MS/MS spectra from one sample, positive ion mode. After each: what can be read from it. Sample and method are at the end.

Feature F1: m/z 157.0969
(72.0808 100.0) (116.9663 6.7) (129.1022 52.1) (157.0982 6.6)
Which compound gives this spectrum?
Ion formula C7H13N2O2+; adduct and structure open. Elutes at 6.3 min.
Peak formulas, by exact mass: 72.0808 = C4H10N+; 129.1022 = C6H13N2O+; 157.0982 = C7H13N2O2+ (precursor)

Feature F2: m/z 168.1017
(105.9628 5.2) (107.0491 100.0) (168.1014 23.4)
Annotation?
Ion formula C9H14NO2+; adduct and structure open. Elutes at 6.0 min.
Peak formulas, by exact mass: 107.0491 = C7H7O+; 168.1014 = C9H14NO2+ (precursor)

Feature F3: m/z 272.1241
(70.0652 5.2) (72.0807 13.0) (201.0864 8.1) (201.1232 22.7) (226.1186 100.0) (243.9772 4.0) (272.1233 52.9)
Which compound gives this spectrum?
Likely formula C11H17N3O5 ([M+H]+, ion C11H18N3O5+). Elutes at 6.3 min.
Peak formulas, by exact mass: 70.0652 = C4H8N+; 72.0807 = C4H10N+; 201.0864 = C8H13N2O4+; 201.1232 = C9H17N2O3+; 226.1186 = C10H16N3O3+; 272.1233 = C11H18N3O5+ (precursor)

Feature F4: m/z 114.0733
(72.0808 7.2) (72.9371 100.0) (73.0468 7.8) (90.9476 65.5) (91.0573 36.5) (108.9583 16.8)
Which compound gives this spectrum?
Not annotated. Elutes at 5.8 min.

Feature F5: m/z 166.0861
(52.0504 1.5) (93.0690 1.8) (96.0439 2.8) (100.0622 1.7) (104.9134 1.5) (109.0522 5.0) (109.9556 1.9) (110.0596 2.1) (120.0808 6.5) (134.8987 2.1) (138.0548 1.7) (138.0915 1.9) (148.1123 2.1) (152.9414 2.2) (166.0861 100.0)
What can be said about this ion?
Likely formula C9H11NO2 ([M+H]+, ion C9H12NO2+). Elutes at 6.4 min.
Peak formulas, by exact mass: 93.0690 = C7H9+; 96.0439 = C5H6NO+; 109.0522 = C6H7NO+•; 110.0596 = C6H8NO+; 120.0808 = C8H10N+; 138.0548 = C7H8NO2+; 138.0915 = C8H12NO+; 166.0861 = C9H12NO2+ (precursor)
Structure candidates for C9H11NO2 [M+H]+, most likely first: Phenylalanine, NC(Cc1ccccc1)C(=O)O (0.13); 3-methyl-3,5,6,7-tetrahydro-1H-indole-2,4-dione, CC1C(=O)NC2=C1C(=O)CCC2 (0.03); 5-methyl-4,7-dihydro-2H-isoindole-1,3-diol, CC1=CCc2c(O)[nH]c(O)c2C1 (0.03); something else (0.81)

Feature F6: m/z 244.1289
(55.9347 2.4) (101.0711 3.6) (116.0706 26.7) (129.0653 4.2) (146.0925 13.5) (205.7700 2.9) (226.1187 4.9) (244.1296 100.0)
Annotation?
Likely formula C10H17N3O4 ([M+H]+, ion C10H18N3O4+). Elutes at 6.6 min.
Peak formulas, by exact mass: 101.0711 = C4H9N2O+; 116.0706 = C5H10NO2+; 129.0653 = C5H9N2O2+; 146.0925 = C5H12N3O2+; 226.1187 = C10H16N3O3+; 244.1296 = C10H18N3O4+ (precursor)

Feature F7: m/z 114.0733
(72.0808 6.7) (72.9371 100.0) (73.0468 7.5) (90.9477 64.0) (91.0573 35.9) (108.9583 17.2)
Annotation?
Unassigned. Elutes at 6.7 min.

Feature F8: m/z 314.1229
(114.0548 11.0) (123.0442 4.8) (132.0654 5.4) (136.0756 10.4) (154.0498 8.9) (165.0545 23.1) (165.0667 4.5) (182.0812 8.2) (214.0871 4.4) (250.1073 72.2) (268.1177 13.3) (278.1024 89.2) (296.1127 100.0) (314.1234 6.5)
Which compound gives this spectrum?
Likely formula C14H19NO7 ([M+H]+, ion C14H20NO7+). Elutes at 5.8 min.
Peak formulas, by exact mass: 114.0548 = C5H8NO2+; 123.0442 = C7H7O2+; 132.0654 = C5H10NO3+; 136.0756 = C8H10NO+; 154.0498 = C7H8NO3+; 165.0545 = C9H9O3+; 182.0812 = C9H12NO3+; 214.0871 = C13H12NO2+; 250.1073 = C13H16NO4+; 268.1177 = C13H18NO5+; 278.1024 = C14H16NO5+; 296.1127 = C14H18NO6+; 314.1234 = C14H20NO7+ (precursor)
Structure candidates for C14H19NO7 [M+H]+, most likely first: O=C(O)C(Cc1ccc(O)cc1)NCC1(O)OCC(O)C1O (in silico) (0.10); O=C(O)C(Cc1ccc(O)cc1)NCC(=O)C(O)C(O)CO (in silico) (0.07); something else (0.83)

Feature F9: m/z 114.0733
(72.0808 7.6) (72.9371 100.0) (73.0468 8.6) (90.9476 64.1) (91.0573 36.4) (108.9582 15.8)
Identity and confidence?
Not annotated. Elutes at 6.0 min.

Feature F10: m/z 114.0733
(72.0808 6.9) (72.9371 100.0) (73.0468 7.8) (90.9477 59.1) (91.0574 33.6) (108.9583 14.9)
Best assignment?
Not annotated. Elutes at 6.6 min.

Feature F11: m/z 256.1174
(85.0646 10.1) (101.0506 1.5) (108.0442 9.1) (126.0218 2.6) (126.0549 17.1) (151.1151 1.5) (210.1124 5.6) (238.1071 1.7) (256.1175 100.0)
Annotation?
Ion formula C12H18NO5+; adduct and structure open. Elutes at 6.2 min.
Peak formulas, by exact mass: 85.0646 = C5H9O+; 108.0442 = C6H6NO+; 126.0549 = C6H8NO2+; 210.1124 = C11H16NO3+; 238.1071 = C12H16NO4+; 256.1175 = C12H18NO5+ (precursor)

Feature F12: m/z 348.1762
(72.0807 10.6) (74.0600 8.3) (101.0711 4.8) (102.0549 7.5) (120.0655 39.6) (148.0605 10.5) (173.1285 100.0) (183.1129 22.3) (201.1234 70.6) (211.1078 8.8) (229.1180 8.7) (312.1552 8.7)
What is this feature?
Likely formula C14H25N3O7 ([M+H]+, ion C14H26N3O7+). Elutes at 6.6 min.
Peak formulas, by exact mass: 72.0807 = C4H10N+; 74.0600 = C3H8NO+; 101.0711 = C4H9N2O+; 102.0549 = C4H8NO2+; 120.0655 = C4H10NO3+; 148.0605 = C5H10NO4+; 173.1285 = C8H17N2O2+; 183.1129 = C9H15N2O2+; 201.1234 = C9H17N2O3+; 211.1078 = C10H15N2O3+; 229.1180 = C10H17N2O4+; 312.1552 = C14H22N3O5+
Structure candidates for C14H25N3O7 [M+H]+, most likely first: Thr-Val-Glu, CC(C)C(NC(=O)C(N)C(C)O)C(=O)NC(CCC(=O)O)C(=O)O (0.53); something else (0.47)

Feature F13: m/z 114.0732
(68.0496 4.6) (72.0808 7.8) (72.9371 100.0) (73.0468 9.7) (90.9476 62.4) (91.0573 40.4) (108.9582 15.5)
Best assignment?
Not annotated. Elutes at 6.2 min.

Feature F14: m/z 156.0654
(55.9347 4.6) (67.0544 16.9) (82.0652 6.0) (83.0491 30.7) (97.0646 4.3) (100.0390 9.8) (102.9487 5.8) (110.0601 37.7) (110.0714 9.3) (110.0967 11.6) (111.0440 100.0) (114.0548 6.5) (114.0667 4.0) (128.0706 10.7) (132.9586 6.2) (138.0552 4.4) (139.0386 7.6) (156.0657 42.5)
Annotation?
Ion formula C7H10NO3+; adduct and structure open. Elutes at 6.5 min.
Peak formulas, by exact mass: 67.0544 = C5H7+; 82.0652 = C5H8N+; 83.0491 = C5H7O+; 97.0646 = C6H9O+; 100.0390 = C4H6NO2+; 110.0601 = C6H8NO+; 111.0440 = C6H7O2+; 114.0548 = C5H8NO2+; 128.0706 = C6H10NO2+; 138.0552 = C7H8NO2+; 139.0386 = C7H7O3+; 156.0657 = C7H10NO3+ (precursor)

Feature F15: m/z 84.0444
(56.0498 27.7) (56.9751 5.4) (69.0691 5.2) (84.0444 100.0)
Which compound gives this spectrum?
Likely formula C4H5NO ([M+H]+, ion C4H6NO+). Elutes at 6.0 min.
Peak formulas, by exact mass: 56.0498 = C3H6N+; 84.0444 = C4H6NO+ (precursor)
Structure candidates for C4H5NO [M+H]+, most likely first: allyl isocyanate, C=CCN=C=O (0.06); 3-methylideneazetidin-2-one, C=C1CNC1=O (0.04); something else (0.90)

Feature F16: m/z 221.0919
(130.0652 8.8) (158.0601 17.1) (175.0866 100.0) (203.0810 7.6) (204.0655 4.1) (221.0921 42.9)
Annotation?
Likely formula C11H12N2O3 ([M+H]+, ion C11H13N2O3+). Elutes at 6.6 min.
Peak formulas, by exact mass: 130.0652 = C9H8N+; 158.0601 = C10H8NO+; 175.0866 = C10H11N2O+; 203.0810 = C11H11N2O2+; 204.0655 = C11H10NO3+; 221.0921 = C11H13N2O3+ (precursor)
Structure candidates for C11H12N2O3 [M+H]+, most likely first: Oxindolylalanine, NC(CC1C(=O)Nc2ccccc21)C(=O)O (0.59); O=C(O)C1CC2c3ccccc3NOC2N1 (0.04); 2-(3-amino-2-oxo-3,4-dihydro-1H-quinolin-4-yl)acetic acid, NC1C(=O)Nc2ccccc2C1CC(=O)O (0.04); O=C(O)C1CC2(O)c3ccccc3NC2N1 (0.03); something else (0.30)

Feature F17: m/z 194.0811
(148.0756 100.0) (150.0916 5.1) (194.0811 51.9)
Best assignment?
Ion formula C10H12NO3+; adduct and structure open. Elutes at 5.8 min.
Peak formulas, by exact mass: 148.0756 = C9H10NO+; 150.0916 = C9H12NO+; 194.0811 = C10H12NO3+ (precursor)

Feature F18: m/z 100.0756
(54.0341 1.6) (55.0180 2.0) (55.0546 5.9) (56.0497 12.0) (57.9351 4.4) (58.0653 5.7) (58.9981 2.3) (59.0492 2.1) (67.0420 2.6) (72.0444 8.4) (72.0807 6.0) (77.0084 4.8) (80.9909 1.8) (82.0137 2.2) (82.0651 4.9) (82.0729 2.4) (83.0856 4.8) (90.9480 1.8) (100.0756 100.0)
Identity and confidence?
Ion formula C5H10NO+; adduct and structure open. Elutes at 6.5 min.
Peak formulas, by exact mass: 54.0341 = C3H4N+; 55.0180 = C3H3O+; 55.0546 = C4H7+; 56.0497 = C3H6N+; 58.0653 = C3H8N+; 59.0492 = C3H7O+; 72.0444 = C3H6NO+; 72.0807 = C4H10N+; 82.0651 = C5H8N+; 100.0756 = C5H10NO+ (precursor)

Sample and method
Source: Homo sapiens
Sample: method: LC-MS/MS positive, data-dependent MS2 setting IE1; treatment: omnivore diet; extract: wet; material: stool
Data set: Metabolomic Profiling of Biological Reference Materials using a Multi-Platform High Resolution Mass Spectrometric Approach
